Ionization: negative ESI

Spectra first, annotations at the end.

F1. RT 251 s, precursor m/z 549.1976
117.019 / 57 C4H5O4-; 359.187 / 33 C21H27O5- (loss of C6H6O7);
503.193 / 100 C26H31O10- (loss of CH2O2); 549.198 / 36 precursor
F2. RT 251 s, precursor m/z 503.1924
73.029 / 14 C3H5O2-; 87.009 / 4 C3H3O3-;
117.019 / 91 C4H5O4-; 283.170 / 10 C19H23O2-;
359.187 / 50 C21H27O5- (loss of C5H4O5); 403.176 / 11 C22H27O7- (loss of C4H4O3);
415.215 / 6; 457.185 / 4;
459.204 / 5 C25H31O8- (loss of CO2); 503.193 / 100 precursor
F3. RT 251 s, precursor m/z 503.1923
71.014 / 13 C3H3O2-; 73.029 / 41 C3H5O2-;
117.019 / 100 C4H5O4-; 283.170 / 9 C19H23O2-;
359.187 / 56 C21H27O5- (loss of C5H4O5); 403.176 / 17 C22H27O7- (loss of C4H4O3);
415.214 / 9 C24H31O6- (loss of C2O4); 503.193 / 32 precursor
F4. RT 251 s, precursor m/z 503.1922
71.014 / 10 C3H3O2-; 73.029 / 37 C3H5O2-;
87.009 / 7 C3H3O3-; 117.019 / 100 C4H5O4-;
209.147 / 5; 283.169 / 9;
313.145 / 6 C19H21O4- (loss of C7H10O6); 359.187 / 64 C21H27O5- (loss of C5H4O5);
403.176 / 21 C22H27O7- (loss of C4H4O3); 415.213 / 9 C24H31O6- (loss of C2O4);
503.192 / 37 precursor
F5. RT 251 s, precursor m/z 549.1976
117.020 / 61 C4H5O4-; 359.187 / 30 C21H27O5- (loss of C6H6O7);
503.193 / 100 C26H31O10- (loss of CH2O2); 549.198 / 39 precursor
F6. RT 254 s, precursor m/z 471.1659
117.019 / 7 C4H5O4-; 253.160 / 3 C18H21O-;
283.171 / 2 C19H23O2- (loss of C6H4O7); 297.149 / 8 C19H21O3- (loss of C6H6O6);
309.186 / 6 C21H25O2- (loss of C4H2O7); 327.161 / 3 C20H23O4- (loss of C5H4O5);
341.140 / 13 C20H21O5- (loss of C5H6O4); 353.177 / 3;
371.150 / 5 C21H23O6- (loss of C4H4O3); 383.187 / 6 C23H27O5- (loss of C2O4);
427.179 / 3; 441.155 / 3 C24H25O8- (loss of CH2O);
471.166 / 100 precursor
F7. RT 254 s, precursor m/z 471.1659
117.019 / 8 C4H5O4-; 309.149 / 14 C20H21O3- (loss of C5H6O6);
323.166 / 15 C21H23O3- (loss of C4H4O6); 339.197 / 8 C22H27O3- (loss of C3O6);
383.187 / 17 C23H27O5- (loss of C2O4); 427.176 / 40 C24H27O7- (loss of CO2);
471.166 / 100 precursor
F8. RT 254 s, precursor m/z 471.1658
117.019 / 19 C4H5O4-; 239.108 / 11 C16H15O2-;
253.159 / 32 C18H21O-; 297.150 / 31 C19H21O3- (loss of C6H6O6);
309.186 / 13 C21H25O2- (loss of C4H2O7); 327.159 / 7;
341.139 / 19 C20H21O5- (loss of C5H6O4); 371.150 / 13 C21H23O6- (loss of C4H4O3);
383.187 / 15 C23H27O5- (loss of C2O4); 471.166 / 100 precursor
F9. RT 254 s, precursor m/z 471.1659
117.019 / 8 C4H5O4-; 253.160 / 3 C18H21O-;
283.170 / 2 C19H23O2- (loss of C6H4O7); 297.150 / 8 C19H21O3- (loss of C6H6O6);
309.186 / 7 C21H25O2- (loss of C4H2O7); 327.160 / 4 C20H23O4- (loss of C5H4O5);
341.140 / 13 C20H21O5- (loss of C5H6O4); 353.178 / 3;
371.149 / 6 C21H23O6- (loss of C4H4O3); 383.187 / 6 C23H27O5- (loss of C2O4);
427.178 / 3 C24H27O7- (loss of CO2); 441.156 / 3 C24H25O8- (loss of CH2O);
471.166 / 100 precursor
F10. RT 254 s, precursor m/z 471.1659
117.019 / 9 C4H5O4-; 309.149 / 10 C20H21O3- (loss of C5H6O6);
323.165 / 11 C21H23O3- (loss of C4H4O6); 341.139 / 7 C20H21O5- (loss of C5H6O4);
383.187 / 14 C23H27O5- (loss of C2O4); 427.176 / 30 C24H27O7- (loss of CO2);
443.171 / 7 C24H27O8- (loss of CO); 471.166 / 100 precursor
F11. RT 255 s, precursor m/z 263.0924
123.045 / 6 C7H7O2- (loss of C7H8O3); 151.040 / 77 C8H7O3- (loss of C6H8O2);
167.035 / 10 C8H7O4- (loss of C6H8O); 195.030 / 60 C9H7O5- (loss of C5H8);
263.093 / 100 precursor
F12. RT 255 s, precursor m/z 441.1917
151.077 / 2 C9H11O2-; 195.067 / 5 C10H11O4-;
213.093 / 2 C14H13O2-; 317.192 / 2;
337.182 / 2 C22H25O3- (loss of C3H4O4); 349.145 / 2 C22H21O4- (loss of C3H8O3);
364.168 / 4 C23H24O4-•; 379.193 / 5 C24H27O4- (loss of CH2O3);
397.205 / 2; 423.182 / 33 C25H27O6- (loss of H2O);
441.192 / 100 precursor
F13. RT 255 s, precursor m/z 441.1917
151.076 / 2 C9H11O2-; 195.066 / 5 C10H11O4-;
317.191 / 2 C23H25O- (loss of C2H4O6); 349.144 / 3 C22H21O4- (loss of C3H8O3);
361.182 / 2 C24H25O3- (loss of CH4O4); 364.168 / 3;
379.192 / 5 C24H27O4- (loss of CH2O3); 423.182 / 41 C25H27O6- (loss of H2O);
441.192 / 100 precursor
F14. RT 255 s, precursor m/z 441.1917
107.087 / 4 C8H11-; 133.066 / 6 C9H9O-;
151.076 / 8 C9H11O2-; 195.066 / 7 C10H11O4-;
213.092 / 4 C14H13O2-; 305.155 / 4 C21H21O2- (loss of C4H8O5);
317.191 / 4 C23H25O- (loss of C2H4O6); 349.144 / 5 C22H21O4- (loss of C3H8O3);
364.170 / 3; 379.192 / 7 C24H27O4- (loss of CH2O3);
423.181 / 84 C25H27O6- (loss of H2O); 441.192 / 100 precursor
F15. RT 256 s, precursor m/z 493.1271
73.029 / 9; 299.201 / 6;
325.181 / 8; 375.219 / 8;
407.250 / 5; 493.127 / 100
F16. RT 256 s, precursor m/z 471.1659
117.020 / 8 C4H5O4-; 253.160 / 7 C18H21O-;
283.171 / 2 C19H23O2- (loss of C6H4O7); 291.176 / 2 C21H23O- (loss of C4H4O8);
297.150 / 15 C19H21O3- (loss of C6H6O6); 309.186 / 10 C21H25O2- (loss of C4H2O7);
327.160 / 4 C20H23O4- (loss of C5H4O5); 341.139 / 19 C20H21O5- (loss of C5H6O4);
353.177 / 6; 371.150 / 8 C21H23O6- (loss of C4H4O3);
383.187 / 9 C23H27O5- (loss of C2O4); 397.167 / 2 C23H25O6- (loss of C2H2O3);
441.155 / 1 C24H25O8- (loss of CH2O); 471.166 / 100 precursor
F17. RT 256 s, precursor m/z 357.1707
195.066 / 9 C10H11O4- (loss of C11H14O); 251.181 / 12 C19H23- (loss of C2H2O5);
255.139 / 18 C17H19O2- (loss of C4H6O3); 269.191 / 22 C19H25O- (loss of C2O4);
313.181 / 100 C20H25O3- (loss of CO2); 357.171 / 81 precursor
F18. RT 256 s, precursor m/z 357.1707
255.139 / 20 C17H19O2- (loss of C4H6O3); 269.191 / 25 C19H25O- (loss of C2O4);
313.181 / 100 C20H25O3- (loss of CO2); 357.171 / 41 precursor
F19. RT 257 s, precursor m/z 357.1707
251.181 / 10 C19H23- (loss of C2H2O5); 255.139 / 17 C17H19O2- (loss of C4H6O3);
269.191 / 23 C19H25O- (loss of C2O4); 313.181 / 100 C20H25O3- (loss of CO2);
357.171 / 82 precursor
F20. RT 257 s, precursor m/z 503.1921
73.029 / 13 C3H5O2-; 117.019 / 100 C4H5O4-;
283.170 / 8 C19H23O2-; 313.145 / 22 C19H21O4- (loss of C7H10O6);
325.180 / 5 C21H25O3- (loss of C5H6O7); 359.187 / 95 C21H27O5- (loss of C5H4O5);
413.160 / 8 C23H25O7- (loss of C3H6O3); 503.193 / 95 precursor

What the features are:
F1 (549.1976): Composition C27H33O12-; not identified further. Confidence 0.99.
F2 (503.1924): Composition C26H31O10-; not identified further.
F3 (503.1923): Composition C26H31O10-; not identified further. Confidence 1.00.
F4 (503.1922): Composition C26H31O10-; not identified further. Confidence 1.00.
F5 (549.1976): Composition C27H33O12-; not identified further. Confidence 0.99.
F6 (471.1659): Composition C25H27O9-; not identified further. Confidence 0.97.
F7 (471.1659): Composition C25H27O9-; not identified further.
F8 (471.1658): Composition C25H27O9-; not identified further. Confidence 0.97.
F9 (471.1659): Composition C25H27O9-; not identified further. Confidence 0.97.
F10 (471.1659): Composition C25H27O9-; not identified further. Confidence 0.98.
F11 (263.0924): C14H15O5-; most likely C14H16O5 as [M-H]-. No structure assigned.
F12 (441.1917): Composition C25H29O7-; not identified further. Confidence 1.00.
F13 (441.1917): Composition C25H29O7-; not identified further.
F14 (441.1917): Composition C25H29O7-; not identified further.
F15 (493.1271): Unknown.
F16 (471.1659): Composition C25H27O9-; not identified further.
F17 (357.1707): Composition C21H25O5-; not identified further.
F18 (357.1707): C21H25O5-; most likely C21H26O5 as [M-H]-. No structure assigned. Confidence 0.99.
F19 (357.1707): C21H25O5-; most likely C21H26O5 as [M-H]-. No structure assigned. Confidence 0.99.
F20 (503.1921): Composition C26H31O10-; not identified further. Confidence 1.00.
